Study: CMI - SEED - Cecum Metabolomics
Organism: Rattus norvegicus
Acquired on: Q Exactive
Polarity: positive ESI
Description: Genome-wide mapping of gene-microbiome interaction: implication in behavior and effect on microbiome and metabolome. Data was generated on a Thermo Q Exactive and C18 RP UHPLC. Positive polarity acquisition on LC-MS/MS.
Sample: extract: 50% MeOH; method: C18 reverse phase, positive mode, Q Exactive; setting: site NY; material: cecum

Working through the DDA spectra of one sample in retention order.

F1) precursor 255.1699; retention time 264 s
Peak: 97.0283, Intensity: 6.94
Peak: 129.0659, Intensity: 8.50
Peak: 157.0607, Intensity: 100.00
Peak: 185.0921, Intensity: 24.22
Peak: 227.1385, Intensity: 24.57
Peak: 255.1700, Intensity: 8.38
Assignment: C13H23N2O3+; most likely C13H22N2O3 as [M+H]+. No structure assigned. Likely class: Diazines.
Possible structures for C13H22N2O3 [M+H]+ (probability): 1,5-diethyl-5-pentan-2-yl-1,3-diazinane-2,4,6-trione, CCCC(C)C1(CC)C(=O)NC(=O)N(CC)C1=O 0.13; 5,5-diethyl-1-pentan-3-yl-1,3-diazinane-2,4,6-trione, CCC(CC)N1C(=O)NC(=O)C(CC)(CC)C1=O 0.04; none of these 0.83
Annotated peaks: 97.0283 C5H5O2+; 129.0659 C5H9N2O2+; 157.0607 C6H9N2O3+; 185.0921 C8H13N2O3+; 227.1385 C11H19N2O3+; 255.1700 C13H23N2O3+ (precursor)

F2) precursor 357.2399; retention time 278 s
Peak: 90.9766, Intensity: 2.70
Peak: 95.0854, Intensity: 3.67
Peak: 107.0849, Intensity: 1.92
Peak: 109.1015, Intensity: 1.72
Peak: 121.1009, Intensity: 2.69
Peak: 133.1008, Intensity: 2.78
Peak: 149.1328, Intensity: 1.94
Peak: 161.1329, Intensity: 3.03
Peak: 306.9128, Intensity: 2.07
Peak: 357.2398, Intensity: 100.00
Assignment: The ion is C21H34NaO3+. This ion alone may not settle the call.
Annotated peaks: 95.0854 C7H11+; 107.0849 C8H11+; 109.1015 C8H13+; 121.1009 C9H13+; 133.1008 C10H13+; 149.1328 C11H17+; 161.1329 C12H17+; 357.2398 C21H34NaO3+ (precursor)

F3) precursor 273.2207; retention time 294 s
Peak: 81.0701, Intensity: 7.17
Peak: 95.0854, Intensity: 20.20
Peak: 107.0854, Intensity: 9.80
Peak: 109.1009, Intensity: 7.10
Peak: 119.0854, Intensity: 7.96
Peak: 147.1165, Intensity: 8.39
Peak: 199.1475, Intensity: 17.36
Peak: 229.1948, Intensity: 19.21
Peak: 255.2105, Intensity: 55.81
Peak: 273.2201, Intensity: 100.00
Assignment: The ion is C19H29O+.
Annotated peaks: 81.0701 C6H9+; 95.0854 C7H11+; 107.0854 C8H11+; 109.1009 C8H13+; 119.0854 C9H11+; 147.1165 C11H15+; 199.1475 C15H19+; 229.1948 C17H25+; 255.2105 C19H27+; 273.2201 C19H29O+ (precursor)

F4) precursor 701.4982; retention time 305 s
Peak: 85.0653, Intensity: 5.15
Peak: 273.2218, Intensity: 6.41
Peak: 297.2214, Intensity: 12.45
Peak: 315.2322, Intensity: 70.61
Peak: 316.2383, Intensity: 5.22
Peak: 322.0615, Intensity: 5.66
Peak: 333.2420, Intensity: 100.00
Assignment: Best ion formula, uncertain: C42H69O8+.
Annotated peaks: 85.0653 C5H9O+; 273.2218 C19H29O+; 297.2214 C21H29O+; 315.2322 C21H31O2+; 333.2420 C21H33O3+

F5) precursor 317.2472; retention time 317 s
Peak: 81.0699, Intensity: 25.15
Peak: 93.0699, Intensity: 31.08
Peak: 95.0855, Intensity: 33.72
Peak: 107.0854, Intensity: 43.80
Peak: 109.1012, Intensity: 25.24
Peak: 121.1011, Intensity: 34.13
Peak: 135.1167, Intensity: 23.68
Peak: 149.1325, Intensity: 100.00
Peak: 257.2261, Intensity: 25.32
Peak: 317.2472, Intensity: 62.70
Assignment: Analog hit: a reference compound | CC(=CCCC(C)C1CCC(C)C12CC=C(C)C(O)C2)CO | [M+H-H2O]+ | delta +27.9949 | +CO. Ion formula C21H33O2+. The formula is firmer than the structure.
Annotated peaks: 81.0699 C6H9+; 93.0699 C7H9+; 95.0855 C7H11+; 107.0854 C8H11+; 109.1012 C8H13+; 121.1011 C9H13+; 135.1167 C10H15+; 149.1325 C11H17+; 317.2472 C21H33O2+ (precursor)

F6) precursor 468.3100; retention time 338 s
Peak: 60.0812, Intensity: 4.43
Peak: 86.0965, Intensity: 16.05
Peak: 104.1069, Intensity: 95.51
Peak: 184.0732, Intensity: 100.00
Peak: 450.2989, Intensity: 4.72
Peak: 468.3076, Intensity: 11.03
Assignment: C22H47NO7P, seen as [M]+: LPC 14:0. The spectrum gives chain length, not branching or attachment site.
Annotated peaks: 60.0812 C3H10N+; 86.0965 C5H12N+; 104.1069 C5H14NO+; 184.0732 C5H15NO4P+; 450.2989 C22H45NO6P+; 468.3076 C22H47NO7P+ (precursor)

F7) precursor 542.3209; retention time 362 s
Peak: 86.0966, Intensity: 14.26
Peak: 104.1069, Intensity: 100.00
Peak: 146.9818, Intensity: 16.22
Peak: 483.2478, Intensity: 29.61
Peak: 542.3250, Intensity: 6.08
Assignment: C26H50NNaO7P+; most likely C26H50NO7P as [M+Na]+. No structure assigned.
Annotated peaks: 86.0966 C5H12N+; 104.1069 C5H14NO+; 146.9818 C2H5NaO4P+; 483.2478 C23H41NaO7P+; 542.3250 C26H50NNaO7P+ (precursor)

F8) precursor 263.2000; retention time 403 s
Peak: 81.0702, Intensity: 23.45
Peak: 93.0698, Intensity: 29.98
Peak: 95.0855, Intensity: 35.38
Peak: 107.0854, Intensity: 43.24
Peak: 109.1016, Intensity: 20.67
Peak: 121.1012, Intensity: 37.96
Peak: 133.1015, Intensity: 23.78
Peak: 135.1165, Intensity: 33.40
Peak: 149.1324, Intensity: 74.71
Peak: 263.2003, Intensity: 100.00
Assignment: The ion is C17H27O2+.
Annotated peaks: 81.0702 C6H9+; 93.0698 C7H9+; 95.0855 C7H11+; 107.0854 C8H11+; 109.1016 C8H13+; 121.1012 C9H13+; 133.1015 C10H13+; 135.1165 C10H15+; 149.1324 C11H17+; 263.2003 C17H27O2+ (precursor)

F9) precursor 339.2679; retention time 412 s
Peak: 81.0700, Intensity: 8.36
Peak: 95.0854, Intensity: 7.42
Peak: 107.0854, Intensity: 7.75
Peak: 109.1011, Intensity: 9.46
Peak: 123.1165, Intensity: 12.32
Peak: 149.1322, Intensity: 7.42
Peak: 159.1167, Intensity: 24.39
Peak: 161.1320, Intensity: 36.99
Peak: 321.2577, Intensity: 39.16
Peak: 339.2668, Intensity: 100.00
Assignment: The ion is C24H35O+.
Annotated peaks: 81.0700 C6H9+; 95.0854 C7H11+; 107.0854 C8H11+; 109.1011 C8H13+; 123.1165 C9H15+; 149.1322 C11H17+; 159.1167 C12H15+; 161.1320 C12H17+; 321.2577 C24H33+; 339.2668 C24H35O+ (precursor)

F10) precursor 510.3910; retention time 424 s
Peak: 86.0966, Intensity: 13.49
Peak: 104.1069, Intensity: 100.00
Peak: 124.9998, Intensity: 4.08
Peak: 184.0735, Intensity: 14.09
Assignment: LPC O-18:0, C26H56NO6P, [M+H]+ (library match). The spectrum gives chain length, not branching or attachment site.
Annotated peaks: 86.0966 C5H12N+; 104.1069 C5H14NO+; 124.9998 C2H6O4P+; 184.0735 C5H15NO4P+

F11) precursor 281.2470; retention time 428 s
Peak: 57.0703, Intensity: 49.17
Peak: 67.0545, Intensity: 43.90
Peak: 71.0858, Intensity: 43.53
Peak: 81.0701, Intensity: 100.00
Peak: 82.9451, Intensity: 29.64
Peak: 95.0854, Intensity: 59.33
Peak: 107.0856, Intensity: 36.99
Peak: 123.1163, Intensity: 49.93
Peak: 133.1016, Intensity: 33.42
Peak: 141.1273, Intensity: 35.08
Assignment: The ion is C18H33O2+.
Annotated peaks: 57.0703 C4H9+; 67.0545 C5H7+; 71.0858 C5H11+; 81.0701 C6H9+; 95.0854 C7H11+; 107.0856 C8H11+; 123.1163 C9H15+; 133.1016 C10H13+; 141.1273 C9H17O+

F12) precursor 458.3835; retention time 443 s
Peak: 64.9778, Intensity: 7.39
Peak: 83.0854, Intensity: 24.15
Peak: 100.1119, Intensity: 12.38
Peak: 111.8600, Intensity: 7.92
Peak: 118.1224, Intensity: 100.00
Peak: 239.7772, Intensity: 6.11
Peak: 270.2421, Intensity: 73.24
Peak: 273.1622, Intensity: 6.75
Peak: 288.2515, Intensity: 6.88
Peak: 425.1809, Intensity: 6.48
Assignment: C26H52NO5+; most likely C26H51NO5 as [M+H]+. No structure assigned. Likely class: Fatty Acyls.
Annotated peaks: 83.0854 C6H11+; 100.1119 C6H14N+; 118.1224 C6H16NO+; 270.2421 C16H32NO2+

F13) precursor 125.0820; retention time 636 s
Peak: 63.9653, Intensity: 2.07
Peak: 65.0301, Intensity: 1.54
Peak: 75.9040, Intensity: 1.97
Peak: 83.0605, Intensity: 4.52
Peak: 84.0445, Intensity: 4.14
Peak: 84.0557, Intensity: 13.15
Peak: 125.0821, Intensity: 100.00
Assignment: The ion is C5H9N4+.
Annotated peaks: 83.0605 C4H7N2+; 84.0557 C3H6N3+; 125.0821 C5H9N4+ (precursor)

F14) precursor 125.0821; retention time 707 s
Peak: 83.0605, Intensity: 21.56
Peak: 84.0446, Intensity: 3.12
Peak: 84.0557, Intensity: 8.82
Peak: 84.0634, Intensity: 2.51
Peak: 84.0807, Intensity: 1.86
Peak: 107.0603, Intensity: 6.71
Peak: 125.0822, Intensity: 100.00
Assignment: The ion is C5H9N4+.
Annotated peaks: 83.0605 C4H7N2+; 84.0557 C3H6N3+; 125.0822 C5H9N4+ (precursor)
